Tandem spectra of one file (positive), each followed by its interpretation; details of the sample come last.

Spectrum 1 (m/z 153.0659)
STRONG: 153.0659 [C7H9N2O2+ precursor]
MEDIUM: 110.0349; 136.0392 [C7H6NO2+ (loss of NH3)]
WEAK: 69.0451 [C3H5N2+ (loss of C4H4O2)]; 70.9421; 84.0444; 85.0647; 92.0495 [C6H6N+ (loss of CH3NO2)]; 108.0443 [C6H6NO+ (loss of CH3NO)]; 110.0600 [C6H8NO+ (loss of HNCO)]; 111.9684; 112.0756; 122.0235 [C6H4NO2+ (loss of CH5N)]; 126.0549 [C6H8NO2+ (loss of HCN)]; 128.0456; 129.9779; 130.9819; 134.0963; 135.0550; 136.0145; 136.0483; 136.0750; 137.0434
Interpretation: Likely formula C7H8N2O2 ([M+H]+, ion C7H9N2O2+). RT = 22 s.
Chance of each structure for C7H8N2O2 [M+H]+: N1-Methyl-2-pyridone-5-carboxamide, Cn1cc(C(N)=O)ccc1=O: 31%; N1-Methyl-4-pyridone-3-carboxamide, Cn1ccc(=O)c(C(N)=O)c1: 4%; 3-Amino-4-hydroxybenzamide, NC(=O)c1ccc(O)c(N)c1: 4%; something else: 61%

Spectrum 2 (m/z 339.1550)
STRONG: 160.0757 [C10H10NO+ (loss of C6H13NO5)]
MEDIUM: 162.0549 [C9H8NO2+ (loss of C7H15NO4)]; 164.0708 [C9H10NO2+ (loss of C7H13NO4)]; 201.1019 [C12H13N2O+ (loss of C4H10O5)]
WEAK: 84.0453; 145.0605; 163.0584; 274.1060; 306.0580; 321.1456 [C16H21N2O5+ (loss of H2O)]; 322.1252
Interpretation: Likely formula C16H22N2O6 ([M+H]+, ion C16H23N2O6+). RT = 27 s.
Chance of each structure for C16H22N2O6 [M+H]+: OCC1OC(NCCc2c[nH]c3ccc(O)cc23)C(O)C(O)C1O (in silico): 8%; O=CC(NCCc1c[nH]c2ccc(O)cc12)C(O)C(O)C(O)CO (in silico): 6%; Desoxyfructo-serotonin, O=C(CNCCc1c[nH]c2ccc(O)cc12)C(O)C(O)C(O)CO: 3%; something else: 83%

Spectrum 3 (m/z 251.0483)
STRONG: 88.0394 [C3H6NO2+ (loss of C8H5NOS)]; 120.0445 [C7H6NO+ (loss of C4H5NO2S)]; 147.0554 [C8H7N2O+ (loss of C3H4O2S)]; 232.9279
MEDIUM: 84.9599; 158.9277; 178.0322 [C9H8NOS+ (loss of C2H3NO2)]; 206.9819; 251.0480 [C11H11N2O3S+ precursor]
WEAK: 62.9439; 111.9998; 159.8391; 176.9380; 204.9320; 207.9828
Interpretation: Likely formula C11H10N2O3S ([M+H]+, ion C11H11N2O3S+). RT = 98 s.
Chance of each structure for C11H10N2O3S [M+H]+: O=C(O)C1CSC2(N1)C(=O)Nc1ccccc12: 11%; O=C(O)C1CSC2Nc3ccccc3C(=O)N21 (in silico): 7%; O=C(O)C1CSC(c2nc3ccccc3o2)N1 (in silico): 6%; something else: 76%

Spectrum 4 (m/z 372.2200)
STRONG: 117.0546 [C5H9O3+]
MEDIUM: 59.0496 [C3H7O+]; 89.0598; 133.0861; 355.1950 [C19H31O4S+ (loss of NH3)]
WEAK: 73.0288; 84.9595; 87.0442; 91.9913; 94.1034; 103.0389; 103.0755; 134.0897; 161.0806 [C7H13O4+]; 177.1116; 248.9693
Interpretation: Precursor ion composition C19H34NO4S+; no structure assigned. RT = 162 s

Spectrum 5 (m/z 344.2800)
STRONG: 326.2687 [C19H36NO3+ (loss of H2O)]; 344.2797 [C19H38NO4+ precursor]
MEDIUM: 159.0653 [C7H11O4+ (loss of C12H27N)]; 274.9056; 308.2573 [C19H34NO2+ (loss of 2 H2O)]
WEAK: 61.9018; 84.9599; 156.1385 [C9H18NO+ (loss of C10H20O3)]; 276.2297; 330.2045
Interpretation: Ion formula C19H38NO4+; adduct and structure open. RT = 240 s

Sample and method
Organism or sample type: Mus musculus
Instrument: Q Exactive
Extract: methanol-water (4:1)
Strain: C57BL/6N
Health: healthy
Treatment: control (no sleep deprivation)
Method: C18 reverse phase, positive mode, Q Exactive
Material: serum
Study: ONR Primary - plasma
